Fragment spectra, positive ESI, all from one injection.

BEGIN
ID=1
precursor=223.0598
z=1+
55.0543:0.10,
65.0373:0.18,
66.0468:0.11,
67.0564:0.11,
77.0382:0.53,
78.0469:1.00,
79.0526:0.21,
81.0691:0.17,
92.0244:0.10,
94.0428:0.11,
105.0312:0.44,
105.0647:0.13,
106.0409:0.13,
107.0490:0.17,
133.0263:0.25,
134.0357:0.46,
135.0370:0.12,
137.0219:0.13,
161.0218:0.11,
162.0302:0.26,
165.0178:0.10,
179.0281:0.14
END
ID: Level 3: C11H10O5 | [M+H]+ | Isofraxidin or isomer | COc1cc2ccc(=O)oc2c(OC)c1O The spectrum does not separate it from Fraxidin (COc1cc2ccc(=O)oc2c(O)c1OC). Compound class: Phenylpropanoids and polyketides / Coumarins and derivatives. It comes off at 2407 s.
Assigned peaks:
m/z 165.0178 C8H5O4+
m/z 161.0218 C9H5O3+
m/z 137.0219 C7H5O3+
m/z 133.0263 C8H5O2+
m/z 107.0490 C7H7O+
m/z 77.0382 C6H5+

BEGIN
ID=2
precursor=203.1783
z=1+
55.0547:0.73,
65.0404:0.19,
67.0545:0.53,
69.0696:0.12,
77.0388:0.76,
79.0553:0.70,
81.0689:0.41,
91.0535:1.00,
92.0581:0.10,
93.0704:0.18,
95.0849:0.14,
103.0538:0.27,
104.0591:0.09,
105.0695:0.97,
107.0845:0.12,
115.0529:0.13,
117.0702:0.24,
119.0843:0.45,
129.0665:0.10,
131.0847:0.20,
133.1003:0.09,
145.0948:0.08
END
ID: Ion formula C15H23+; adduct and structure open. Estimated probability 1.00. It comes off at 2425 s.
Assigned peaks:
m/z 119.0843 C9H11+
m/z 117.0702 C9H9+
m/z 107.0845 C8H11+
m/z 105.0695 C8H9+
m/z 103.0538 C8H7+
m/z 95.0849 C7H11+
m/z 93.0704 C7H9+
m/z 91.0535 C7H7+
m/z 81.0689 C6H9+
m/z 79.0553 C6H7+
m/z 77.0388 C6H5+
m/z 69.0696 C5H9+
m/z 67.0545 C5H7+
m/z 55.0547 C4H7+

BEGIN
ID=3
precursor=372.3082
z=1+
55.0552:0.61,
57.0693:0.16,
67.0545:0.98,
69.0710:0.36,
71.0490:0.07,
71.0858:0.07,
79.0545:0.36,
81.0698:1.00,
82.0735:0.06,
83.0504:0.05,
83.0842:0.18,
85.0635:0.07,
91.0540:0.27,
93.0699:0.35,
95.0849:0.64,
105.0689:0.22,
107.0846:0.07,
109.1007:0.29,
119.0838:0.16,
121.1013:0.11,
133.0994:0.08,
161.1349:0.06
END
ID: Ion C21H42NO4+, likely [M+NH4]+ of C21H38O4; structure open. Estimated probability 0.80. It comes off at 2422 s.
Assigned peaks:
m/z 119.0838 C9H11+
m/z 109.1007 C8H13+
m/z 107.0846 C8H11+
m/z 105.0689 C8H9+
m/z 95.0849 C7H11+
m/z 93.0699 C7H9+
m/z 91.0540 C7H7+
m/z 85.0635 C5H9O+
m/z 83.0842 C6H11+
m/z 81.0698 C6H9+
m/z 79.0545 C6H7+
m/z 71.0858 C5H11+
m/z 71.0490 C4H7O+
m/z 69.0710 C5H9+
m/z 67.0545 C5H7+
m/z 57.0693 C4H9+
m/z 55.0552 C4H7+

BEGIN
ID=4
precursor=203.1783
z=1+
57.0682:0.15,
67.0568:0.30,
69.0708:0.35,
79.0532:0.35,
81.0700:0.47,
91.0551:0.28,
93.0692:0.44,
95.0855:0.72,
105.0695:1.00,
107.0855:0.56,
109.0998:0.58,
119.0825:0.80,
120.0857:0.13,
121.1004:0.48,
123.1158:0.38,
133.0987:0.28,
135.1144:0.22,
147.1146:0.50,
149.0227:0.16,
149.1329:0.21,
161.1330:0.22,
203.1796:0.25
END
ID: Ion formula C15H23+; adduct and structure open. Estimated probability 1.00. It comes off at 2417 s.
Assigned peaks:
m/z 203.1796 C15H23+ (precursor)
m/z 161.1330 C12H17+
m/z 149.1329 C11H17+
m/z 147.1146 C11H15+
m/z 123.1158 C9H15+
m/z 109.0998 C8H13+
m/z 107.0855 C8H11+
m/z 105.0695 C8H9+
m/z 95.0855 C7H11+
m/z 93.0692 C7H9+
m/z 91.0551 C7H7+
m/z 81.0700 C6H9+
m/z 79.0532 C6H7+
m/z 69.0708 C5H9+
m/z 57.0682 C4H9+

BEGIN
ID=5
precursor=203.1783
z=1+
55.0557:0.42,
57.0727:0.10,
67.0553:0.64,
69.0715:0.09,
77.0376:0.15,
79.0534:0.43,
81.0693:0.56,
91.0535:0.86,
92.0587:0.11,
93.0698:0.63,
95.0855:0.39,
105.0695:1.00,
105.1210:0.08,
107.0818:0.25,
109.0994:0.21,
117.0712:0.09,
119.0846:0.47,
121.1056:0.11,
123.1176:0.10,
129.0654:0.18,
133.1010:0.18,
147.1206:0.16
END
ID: Ion formula C15H23+; adduct and structure open. Estimated probability 1.00. It comes off at 2418 s.
Assigned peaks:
m/z 123.1176 C9H15+
m/z 119.0846 C9H11+
m/z 109.0994 C8H13+
m/z 105.0695 C8H9+
m/z 95.0855 C7H11+
m/z 93.0698 C7H9+
m/z 91.0535 C7H7+
m/z 81.0693 C6H9+
m/z 79.0534 C6H7+
m/z 77.0376 C6H5+
m/z 67.0553 C5H7+

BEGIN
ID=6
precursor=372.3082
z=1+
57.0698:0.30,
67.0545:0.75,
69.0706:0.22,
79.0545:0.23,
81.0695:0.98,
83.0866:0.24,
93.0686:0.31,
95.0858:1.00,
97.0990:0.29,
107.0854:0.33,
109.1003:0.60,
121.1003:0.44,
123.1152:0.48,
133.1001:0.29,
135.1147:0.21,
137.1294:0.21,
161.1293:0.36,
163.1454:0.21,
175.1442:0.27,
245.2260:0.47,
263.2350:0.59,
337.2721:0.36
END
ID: Level 3: C21H38O4 | [M+NH4]+ | MG 18:2 or isomer. Belongs to monoacylglycerol. It comes off at 2421 s.
Assigned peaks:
m/z 337.2721 C21H37O3+
m/z 263.2350 C18H31O+
m/z 245.2260 C18H29+
m/z 135.1147 C10H15+
m/z 123.1152 C9H15+
m/z 109.1003 C8H13+
m/z 107.0854 C8H11+
m/z 95.0858 C7H11+
m/z 93.0686 C7H9+
m/z 83.0866 C6H11+
m/z 81.0695 C6H9+
m/z 79.0545 C6H7+

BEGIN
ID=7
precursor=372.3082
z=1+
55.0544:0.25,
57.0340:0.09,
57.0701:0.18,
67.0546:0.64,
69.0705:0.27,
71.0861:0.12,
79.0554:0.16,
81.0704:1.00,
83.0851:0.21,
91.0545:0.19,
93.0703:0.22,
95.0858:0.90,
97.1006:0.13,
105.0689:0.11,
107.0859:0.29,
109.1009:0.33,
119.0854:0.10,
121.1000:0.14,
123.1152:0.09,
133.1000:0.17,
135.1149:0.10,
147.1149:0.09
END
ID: Level 3: C21H38O4 | [M+NH4]+ | MG 18:2 or isomer. The chain is known only by its carbons and double bonds. Class: monoacylglycerol. It comes off at 2423 s.
Assigned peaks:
m/z 147.1149 C11H15+
m/z 135.1149 C10H15+
m/z 123.1152 C9H15+
m/z 119.0854 C9H11+
m/z 109.1009 C8H13+
m/z 107.0859 C8H11+
m/z 105.0689 C8H9+
m/z 97.1006 C7H13+
m/z 95.0858 C7H11+
m/z 93.0703 C7H9+
m/z 91.0545 C7H7+
m/z 83.0851 C6H11+
m/z 81.0704 C6H9+
m/z 79.0554 C6H7+
m/z 71.0861 C5H11+

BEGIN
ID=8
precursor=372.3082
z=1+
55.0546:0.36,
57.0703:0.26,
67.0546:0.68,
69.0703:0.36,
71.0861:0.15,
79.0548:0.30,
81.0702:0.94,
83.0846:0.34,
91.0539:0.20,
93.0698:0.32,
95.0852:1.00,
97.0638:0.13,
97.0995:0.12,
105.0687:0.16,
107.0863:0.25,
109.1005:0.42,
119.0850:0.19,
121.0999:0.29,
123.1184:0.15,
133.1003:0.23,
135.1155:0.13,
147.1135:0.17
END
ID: [M+NH4]+ of C21H38O4. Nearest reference: MG 18:2; the fit is partial. The chain is known only by its carbons and double bonds. Class: monoacylglycerol. It comes off at 2422 s.
Assigned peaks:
m/z 135.1155 C10H15+
m/z 119.0850 C9H11+
m/z 109.1005 C8H13+
m/z 107.0863 C8H11+
m/z 105.0687 C8H9+
m/z 97.0995 C7H13+
m/z 97.0638 C6H9O+
m/z 95.0852 C7H11+
m/z 93.0698 C7H9+
m/z 91.0539 C7H7+
m/z 83.0846 C6H11+
m/z 81.0702 C6H9+
m/z 79.0548 C6H7+
m/z 71.0861 C5H11+

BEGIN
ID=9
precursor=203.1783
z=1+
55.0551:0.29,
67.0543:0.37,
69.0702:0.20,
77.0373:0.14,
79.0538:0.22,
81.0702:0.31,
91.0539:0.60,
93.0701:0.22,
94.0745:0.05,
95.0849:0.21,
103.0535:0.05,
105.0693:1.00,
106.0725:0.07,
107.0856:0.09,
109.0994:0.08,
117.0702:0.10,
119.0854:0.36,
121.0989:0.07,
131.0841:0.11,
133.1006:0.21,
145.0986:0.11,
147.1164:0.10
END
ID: Ion formula C15H23+; adduct and structure open. Estimated probability 1.00. It comes off at 2429 s.
Assigned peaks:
m/z 147.1164 C11H15+
m/z 119.0854 C9H11+
m/z 117.0702 C9H9+
m/z 109.0994 C8H13+
m/z 107.0856 C8H11+
m/z 105.0693 C8H9+
m/z 103.0535 C8H7+
m/z 95.0849 C7H11+
m/z 93.0701 C7H9+
m/z 91.0539 C7H7+
m/z 81.0702 C6H9+
m/z 79.0538 C6H7+
m/z 77.0373 C6H5+
m/z 69.0702 C5H9+
m/z 67.0543 C5H7+
m/z 55.0551 C4H7+

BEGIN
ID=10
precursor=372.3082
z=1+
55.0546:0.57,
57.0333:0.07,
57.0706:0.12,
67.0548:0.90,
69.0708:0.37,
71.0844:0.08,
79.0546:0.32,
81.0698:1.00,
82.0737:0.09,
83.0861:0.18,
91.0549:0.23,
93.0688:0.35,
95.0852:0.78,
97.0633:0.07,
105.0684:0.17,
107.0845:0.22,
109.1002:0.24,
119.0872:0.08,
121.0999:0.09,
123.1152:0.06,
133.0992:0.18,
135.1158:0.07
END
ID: Ion C21H42NO4+, likely [M+NH4]+ of C21H38O4; structure open. Estimated probability 0.80. It comes off at 2424 s.
Assigned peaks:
m/z 135.1158 C10H15+
m/z 123.1152 C9H15+
m/z 109.1002 C8H13+
m/z 107.0845 C8H11+
m/z 105.0684 C8H9+
m/z 97.0633 C6H9O+
m/z 95.0852 C7H11+
m/z 93.0688 C7H9+
m/z 91.0549 C7H7+
m/z 83.0861 C6H11+
m/z 81.0698 C6H9+
m/z 79.0546 C6H7+
m/z 71.0844 C5H11+
m/z 69.0708 C5H9+
m/z 67.0548 C5H7+
m/z 57.0706 C4H9+
m/z 57.0333 C3H5O+
m/z 55.0546 C4H7+

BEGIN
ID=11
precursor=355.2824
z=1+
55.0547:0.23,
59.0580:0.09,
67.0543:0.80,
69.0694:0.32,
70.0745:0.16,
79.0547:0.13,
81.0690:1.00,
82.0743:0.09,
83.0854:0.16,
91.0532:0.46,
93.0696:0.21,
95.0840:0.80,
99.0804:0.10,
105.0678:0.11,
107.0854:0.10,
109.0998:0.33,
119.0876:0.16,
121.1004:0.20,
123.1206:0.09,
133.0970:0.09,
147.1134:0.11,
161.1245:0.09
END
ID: Tentative: MG 18:2 (C21H38O4, [M+H]+). (monoacylglycerol). It comes off at 2410 s.
Assigned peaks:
m/z 109.0998 C8H13+
m/z 107.0854 C8H11+
m/z 99.0804 C6H11O+
m/z 95.0840 C7H11+
m/z 93.0696 C7H9+
m/z 91.0532 C7H7+
m/z 83.0854 C6H11+
m/z 81.0690 C6H9+
m/z 79.0547 C6H7+
m/z 69.0694 C5H9+
m/z 67.0543 C5H7+
m/z 55.0547 C4H7+

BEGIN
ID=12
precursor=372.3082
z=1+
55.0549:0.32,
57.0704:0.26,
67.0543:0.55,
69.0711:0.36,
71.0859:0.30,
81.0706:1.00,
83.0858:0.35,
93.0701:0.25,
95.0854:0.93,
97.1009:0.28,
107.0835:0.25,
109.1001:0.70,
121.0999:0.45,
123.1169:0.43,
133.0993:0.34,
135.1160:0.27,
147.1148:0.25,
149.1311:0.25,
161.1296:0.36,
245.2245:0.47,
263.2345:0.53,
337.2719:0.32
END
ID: Level 3: C21H38O4 | [M+NH4]+ | MG 18:2 or isomer. Double-bond position and branching are not determined. Compound class: monoacylglycerol. It comes off at 2423 s.
Assigned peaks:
m/z 337.2719 C21H37O3+
m/z 263.2345 C18H31O+
m/z 245.2245 C18H29+
m/z 149.1311 C11H17+
m/z 147.1148 C11H15+
m/z 135.1160 C10H15+
m/z 123.1169 C9H15+
m/z 109.1001 C8H13+
m/z 107.0835 C8H11+
m/z 97.1009 C7H13+
m/z 95.0854 C7H11+
m/z 93.0701 C7H9+
m/z 83.0858 C6H11+
m/z 81.0706 C6H9+
m/z 71.0859 C5H11+

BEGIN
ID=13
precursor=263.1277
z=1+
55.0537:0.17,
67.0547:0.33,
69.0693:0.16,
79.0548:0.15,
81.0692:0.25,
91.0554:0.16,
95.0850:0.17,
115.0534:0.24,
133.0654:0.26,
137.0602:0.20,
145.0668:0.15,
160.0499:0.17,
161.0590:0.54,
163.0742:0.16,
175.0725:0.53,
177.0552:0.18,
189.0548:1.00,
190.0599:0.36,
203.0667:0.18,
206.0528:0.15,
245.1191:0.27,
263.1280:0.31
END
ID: Ion formula C15H19O4+; adduct and structure open. Estimated probability 1.00. It comes off at 2412 s.
Assigned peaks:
m/z 263.1280 C15H19O4+ (precursor)
m/z 189.0548 C11H9O3+
m/z 177.0552 C10H9O3+
m/z 163.0742 C10H11O2+
m/z 161.0590 C10H9O2+
m/z 137.0602 C8H9O2+
m/z 133.0654 C9H9O+
m/z 115.0534 C9H7+
m/z 95.0850 C7H11+
m/z 81.0692 C6H9+
m/z 79.0548 C6H7+
m/z 69.0693 C5H9+
m/z 67.0547 C5H7+
m/z 55.0537 C4H7+

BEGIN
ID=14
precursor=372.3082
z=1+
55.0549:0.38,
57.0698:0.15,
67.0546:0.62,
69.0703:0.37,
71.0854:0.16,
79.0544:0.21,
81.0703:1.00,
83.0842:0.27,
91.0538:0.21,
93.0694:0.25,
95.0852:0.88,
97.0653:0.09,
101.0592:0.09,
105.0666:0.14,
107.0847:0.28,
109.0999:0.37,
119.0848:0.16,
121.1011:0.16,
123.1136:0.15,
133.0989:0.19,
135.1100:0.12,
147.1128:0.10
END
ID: Ion C21H42NO4+, likely [M+NH4]+ of C21H38O4; structure open. Estimated probability 0.80. It comes off at 2406 s.
Assigned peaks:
m/z 119.0848 C9H11+
m/z 109.0999 C8H13+
m/z 107.0847 C8H11+
m/z 101.0592 C5H9O2+
m/z 97.0653 C6H9O+
m/z 95.0852 C7H11+
m/z 93.0694 C7H9+
m/z 91.0538 C7H7+
m/z 83.0842 C6H11+
m/z 81.0703 C6H9+
m/z 79.0544 C6H7+
m/z 71.0854 C5H11+
m/z 69.0703 C5H9+
m/z 67.0546 C5H7+
m/z 57.0698 C4H9+
m/z 55.0549 C4H7+

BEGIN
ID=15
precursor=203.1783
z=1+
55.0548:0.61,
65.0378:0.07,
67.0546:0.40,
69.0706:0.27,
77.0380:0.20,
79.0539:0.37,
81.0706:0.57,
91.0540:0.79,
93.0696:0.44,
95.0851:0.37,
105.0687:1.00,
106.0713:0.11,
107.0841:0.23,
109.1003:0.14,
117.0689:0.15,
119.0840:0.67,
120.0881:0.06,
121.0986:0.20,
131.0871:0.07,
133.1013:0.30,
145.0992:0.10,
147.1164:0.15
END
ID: Ion formula C15H23+; adduct and structure open. Estimated probability 1.00. It comes off at 2424 s.
Assigned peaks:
m/z 147.1164 C11H15+
m/z 119.0840 C9H11+
m/z 117.0689 C9H9+
m/z 109.1003 C8H13+
m/z 107.0841 C8H11+
m/z 105.0687 C8H9+
m/z 95.0851 C7H11+
m/z 93.0696 C7H9+
m/z 91.0540 C7H7+
m/z 81.0706 C6H9+
m/z 79.0539 C6H7+
m/z 77.0380 C6H5+
m/z 69.0706 C5H9+
m/z 67.0546 C5H7+
m/z 65.0378 C5H5+
m/z 55.0548 C4H7+

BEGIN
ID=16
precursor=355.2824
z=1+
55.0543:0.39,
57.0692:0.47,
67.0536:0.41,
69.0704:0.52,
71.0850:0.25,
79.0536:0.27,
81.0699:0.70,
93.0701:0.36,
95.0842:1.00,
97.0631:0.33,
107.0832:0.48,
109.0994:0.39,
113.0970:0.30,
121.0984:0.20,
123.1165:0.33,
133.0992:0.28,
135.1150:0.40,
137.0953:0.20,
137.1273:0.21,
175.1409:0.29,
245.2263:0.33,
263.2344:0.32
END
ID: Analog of MG 18:1; mass difference -2.0157, -H2. 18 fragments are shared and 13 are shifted. That gives C21H38O4 ([M+H]+). The scaffold is a hypothesis. It comes off at 2410 s.
Assigned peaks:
m/z 263.2344 C18H31O+
m/z 245.2263 C18H29+
m/z 137.0953 C9H13O+
m/z 135.1150 C10H15+
m/z 123.1165 C9H15+
m/z 109.0994 C8H13+
m/z 97.0631 C6H9O+
m/z 95.0842 C7H11+
m/z 93.0701 C7H9+
m/z 81.0699 C6H9+
m/z 79.0536 C6H7+
m/z 71.0850 C5H11+
m/z 69.0704 C5H9+
m/z 67.0536 C5H7+
m/z 57.0692 C4H9+
m/z 55.0543 C4H7+

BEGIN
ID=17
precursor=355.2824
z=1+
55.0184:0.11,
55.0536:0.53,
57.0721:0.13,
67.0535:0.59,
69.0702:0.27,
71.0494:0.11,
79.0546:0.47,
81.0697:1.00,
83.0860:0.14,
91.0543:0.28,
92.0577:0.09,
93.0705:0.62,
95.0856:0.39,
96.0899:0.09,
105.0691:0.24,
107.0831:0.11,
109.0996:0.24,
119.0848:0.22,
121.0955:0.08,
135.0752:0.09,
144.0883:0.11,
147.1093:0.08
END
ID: [M+H]+ of C21H38O4. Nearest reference: MG 18:2; the fit is partial. Compound class: monoacylglycerol. It comes off at 2410 s.
Assigned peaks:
m/z 119.0848 C9H11+
m/z 109.0996 C8H13+
m/z 105.0691 C8H9+
m/z 95.0856 C7H11+
m/z 93.0705 C7H9+
m/z 91.0543 C7H7+
m/z 83.0860 C6H11+
m/z 81.0697 C6H9+
m/z 79.0546 C6H7+
m/z 71.0494 C4H7O+
m/z 69.0702 C5H9+
m/z 67.0535 C5H7+
m/z 55.0536 C4H7+
m/z 55.0184 C3H3O+

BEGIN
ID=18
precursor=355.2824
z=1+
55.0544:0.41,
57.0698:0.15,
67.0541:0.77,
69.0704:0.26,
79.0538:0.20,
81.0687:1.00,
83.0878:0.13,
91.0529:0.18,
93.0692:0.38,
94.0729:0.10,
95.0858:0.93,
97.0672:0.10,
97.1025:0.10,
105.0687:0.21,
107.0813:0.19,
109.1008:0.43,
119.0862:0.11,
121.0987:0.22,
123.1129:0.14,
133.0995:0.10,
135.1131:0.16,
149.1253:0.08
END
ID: Level 3: C21H38O4 | [M+H]+ | MG 18:2 or isomer. Belongs to monoacylglycerol. It comes off at 2425 s.
Assigned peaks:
m/z 119.0862 C9H11+
m/z 109.1008 C8H13+
m/z 105.0687 C8H9+
m/z 95.0858 C7H11+
m/z 93.0692 C7H9+
m/z 91.0529 C7H7+
m/z 81.0687 C6H9+
m/z 79.0538 C6H7+
m/z 69.0704 C5H9+
m/z 67.0541 C5H7+
m/z 57.0698 C4H9+
m/z 55.0544 C4H7+

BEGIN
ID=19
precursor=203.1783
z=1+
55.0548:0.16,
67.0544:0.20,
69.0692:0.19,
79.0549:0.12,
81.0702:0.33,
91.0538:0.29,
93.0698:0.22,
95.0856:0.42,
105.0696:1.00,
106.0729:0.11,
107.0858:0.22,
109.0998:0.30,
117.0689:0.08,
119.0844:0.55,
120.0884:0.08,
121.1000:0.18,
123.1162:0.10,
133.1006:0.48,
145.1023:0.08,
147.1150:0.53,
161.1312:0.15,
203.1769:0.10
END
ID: Ion formula C15H23+; adduct and structure open. Estimated probability 1.00. It comes off at 2429 s.
Assigned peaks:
m/z 203.1769 C15H23+ (precursor)
m/z 161.1312 C12H17+
m/z 147.1150 C11H15+
m/z 123.1162 C9H15+
m/z 119.0844 C9H11+
m/z 117.0689 C9H9+
m/z 109.0998 C8H13+
m/z 107.0858 C8H11+
m/z 105.0696 C8H9+
m/z 95.0856 C7H11+
m/z 93.0698 C7H9+
m/z 91.0538 C7H7+
m/z 81.0702 C6H9+
m/z 79.0549 C6H7+
m/z 69.0692 C5H9+
m/z 67.0544 C5H7+
m/z 55.0548 C4H7+

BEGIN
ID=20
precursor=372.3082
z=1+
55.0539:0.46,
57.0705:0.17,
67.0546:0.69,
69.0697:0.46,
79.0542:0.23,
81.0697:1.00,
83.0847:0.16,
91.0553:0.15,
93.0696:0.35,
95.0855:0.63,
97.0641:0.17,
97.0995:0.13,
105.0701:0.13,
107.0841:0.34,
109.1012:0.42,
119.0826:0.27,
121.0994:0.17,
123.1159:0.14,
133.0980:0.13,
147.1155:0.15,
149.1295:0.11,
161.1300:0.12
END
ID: Ion C21H42NO4+, likely [M+NH4]+ of C21H38O4; structure open. Estimated probability 0.81. It comes off at 2413 s.
Assigned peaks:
m/z 147.1155 C11H15+
m/z 123.1159 C9H15+
m/z 109.1012 C8H13+
m/z 107.0841 C8H11+
m/z 105.0701 C8H9+
m/z 97.0995 C7H13+
m/z 97.0641 C6H9O+
m/z 95.0855 C7H11+
m/z 93.0696 C7H9+
m/z 91.0553 C7H7+
m/z 83.0847 C6H11+
m/z 81.0697 C6H9+
m/z 79.0542 C6H7+
m/z 69.0697 C5H9+
m/z 67.0546 C5H7+
m/z 57.0705 C4H9+
m/z 55.0539 C4H7+

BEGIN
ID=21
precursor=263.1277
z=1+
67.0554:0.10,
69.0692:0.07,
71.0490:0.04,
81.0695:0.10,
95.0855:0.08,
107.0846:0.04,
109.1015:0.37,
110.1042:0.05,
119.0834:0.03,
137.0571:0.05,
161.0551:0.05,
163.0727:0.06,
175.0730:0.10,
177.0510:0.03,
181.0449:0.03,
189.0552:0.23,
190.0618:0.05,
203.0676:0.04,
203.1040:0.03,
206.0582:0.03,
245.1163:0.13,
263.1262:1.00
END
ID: Ion formula C15H19O4+; adduct and structure open. Estimated probability 0.90. It comes off at 2419 s.
Assigned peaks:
m/z 263.1262 C15H19O4+ (precursor)
m/z 245.1163 C15H17O3+
m/z 203.1040 C13H15O2+
m/z 203.0676 C12H11O3+
m/z 189.0552 C11H9O3+
m/z 175.0730 C11H11O2+
m/z 119.0834 C9H11+
m/z 109.1015 C8H13+
m/z 107.0846 C8H11+
m/z 95.0855 C7H11+
m/z 81.0695 C6H9+
m/z 71.0490 C4H7O+
m/z 69.0692 C5H9+
m/z 67.0554 C5H7+

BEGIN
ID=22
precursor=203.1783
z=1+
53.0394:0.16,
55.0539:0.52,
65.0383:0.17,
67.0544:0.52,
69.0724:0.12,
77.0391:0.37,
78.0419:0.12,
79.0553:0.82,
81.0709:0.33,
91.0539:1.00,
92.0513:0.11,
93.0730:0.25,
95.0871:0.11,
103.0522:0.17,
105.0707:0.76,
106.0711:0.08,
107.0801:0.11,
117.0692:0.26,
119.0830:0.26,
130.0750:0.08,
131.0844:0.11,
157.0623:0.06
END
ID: Ion formula C15H23+; adduct and structure open. Estimated probability 1.00. It comes off at 2418 s.
Assigned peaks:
m/z 117.0692 C9H9+
m/z 105.0707 C8H9+
m/z 103.0522 C8H7+
m/z 91.0539 C7H7+
m/z 81.0709 C6H9+
m/z 79.0553 C6H7+
m/z 77.0391 C6H5+
m/z 67.0544 C5H7+
m/z 65.0383 C5H5+
m/z 55.0539 C4H7+
m/z 53.0394 C4H5+

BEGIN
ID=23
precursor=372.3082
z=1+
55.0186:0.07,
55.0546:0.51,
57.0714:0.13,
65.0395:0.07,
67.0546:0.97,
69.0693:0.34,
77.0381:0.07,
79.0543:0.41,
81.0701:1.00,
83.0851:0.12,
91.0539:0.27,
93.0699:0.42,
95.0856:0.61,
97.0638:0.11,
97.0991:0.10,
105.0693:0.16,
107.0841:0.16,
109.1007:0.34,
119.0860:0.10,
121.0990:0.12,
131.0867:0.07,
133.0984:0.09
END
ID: Ion C21H42NO4+, likely [M+NH4]+ of C21H38O4; structure open. Estimated probability 0.80. It comes off at 2413 s.
Assigned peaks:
m/z 119.0860 C9H11+
m/z 109.1007 C8H13+
m/z 107.0841 C8H11+
m/z 105.0693 C8H9+
m/z 97.0638 C6H9O+
m/z 95.0856 C7H11+
m/z 93.0699 C7H9+
m/z 91.0539 C7H7+
m/z 83.0851 C6H11+
m/z 81.0701 C6H9+
m/z 79.0543 C6H7+
m/z 77.0381 C6H5+
m/z 69.0693 C5H9+
m/z 67.0546 C5H7+
m/z 65.0395 C5H5+
m/z 55.0546 C4H7+
m/z 55.0186 C3H3O+

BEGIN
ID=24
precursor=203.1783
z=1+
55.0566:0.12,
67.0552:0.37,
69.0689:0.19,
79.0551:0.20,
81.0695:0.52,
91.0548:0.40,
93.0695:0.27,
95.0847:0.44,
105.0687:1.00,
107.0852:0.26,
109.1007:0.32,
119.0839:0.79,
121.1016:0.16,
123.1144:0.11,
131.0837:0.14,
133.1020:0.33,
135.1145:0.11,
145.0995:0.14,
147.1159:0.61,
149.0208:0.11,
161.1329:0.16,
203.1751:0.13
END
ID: Ion formula C15H23+; adduct and structure open. Estimated probability 1.00. It comes off at 2424 s.
Assigned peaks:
m/z 161.1329 C12H17+
m/z 147.1159 C11H15+
m/z 119.0839 C9H11+
m/z 109.1007 C8H13+
m/z 107.0852 C8H11+
m/z 105.0687 C8H9+
m/z 95.0847 C7H11+
m/z 93.0695 C7H9+
m/z 91.0548 C7H7+
m/z 81.0695 C6H9+
m/z 79.0551 C6H7+
m/z 69.0689 C5H9+
m/z 67.0552 C5H7+

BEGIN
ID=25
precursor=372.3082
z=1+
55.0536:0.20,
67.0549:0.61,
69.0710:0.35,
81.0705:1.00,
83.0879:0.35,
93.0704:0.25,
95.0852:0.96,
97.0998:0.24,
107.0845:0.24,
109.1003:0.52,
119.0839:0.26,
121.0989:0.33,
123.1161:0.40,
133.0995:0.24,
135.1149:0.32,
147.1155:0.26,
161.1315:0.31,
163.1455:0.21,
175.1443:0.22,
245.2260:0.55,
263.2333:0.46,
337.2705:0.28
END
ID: C21H38O4, [M+NH4]+: MG 18:2 or an isomer (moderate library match). (monoacylglycerol). It comes off at 2412 s.
Assigned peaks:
m/z 337.2705 C21H37O3+
m/z 263.2333 C18H31O+
m/z 245.2260 C18H29+
m/z 161.1315 C12H17+
m/z 147.1155 C11H15+
m/z 135.1149 C10H15+
m/z 123.1161 C9H15+
m/z 119.0839 C9H11+
m/z 109.1003 C8H13+
m/z 107.0845 C8H11+
m/z 97.0998 C7H13+
m/z 95.0852 C7H11+
m/z 93.0704 C7H9+
m/z 81.0705 C6H9+

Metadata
Organism or sample type: Sarcandra hainanensis
MS platform: 6520B Q-TOF LC/MS
Material: plant extract
Project: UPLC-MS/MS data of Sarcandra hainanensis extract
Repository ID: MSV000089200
